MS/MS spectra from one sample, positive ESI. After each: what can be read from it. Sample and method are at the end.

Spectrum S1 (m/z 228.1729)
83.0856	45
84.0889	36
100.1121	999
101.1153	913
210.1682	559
Unassigned. It comes off at 2.9 min.

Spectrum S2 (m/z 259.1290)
81.0337	38
88.0758	182	C4H10NO+
96.0809	86	C6H10N+
99.0441	67	C5H7O2+
101.0599	38
111.0440	41	C6H7O2+
114.0914	999	C6H12NO+
128.0708	40
131.1178	31
136.0394	31
140.0707	37
168.0656	33
185.0923	92	C8H13N2O3+
186.0765	43	C8H12NO4+
206.1175	60
217.1185	641	C9H17N2O4+
224.1286	83
241.1550	187
Best ion formula, uncertain: C11H19N2O5+. It comes off at 2.9 min.

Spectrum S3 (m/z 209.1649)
82.0654	151	C5H8N+
83.0857	282	C6H11+
84.0809	38
84.9599	110
100.1122	992	C6H14N+
102.9704	31
105.0703	37
110.0601	145	C6H8NO+
111.0441	40
124.0760	36
127.0867	111	C6H11N2O+
128.0709	42
139.0754	40
139.0864	285	C7H11N2O+
149.0603	36
163.0754	34
164.1072	124	C10H14NO+
181.0851	43
191.1252	59
192.1022	97
209.1649	999	C12H21N2O+ (precursor)
The ion is C12H21N2O+. May be an in-source fragment. It comes off at 2.9 min.

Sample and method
Source given for the study: environmental samples
MS platform: Q Exactive
Method: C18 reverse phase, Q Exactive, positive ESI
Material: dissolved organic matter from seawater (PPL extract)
Extract: solid phase extraction (PPL), methanol
Project: Lab ETNP 2017 and 2018
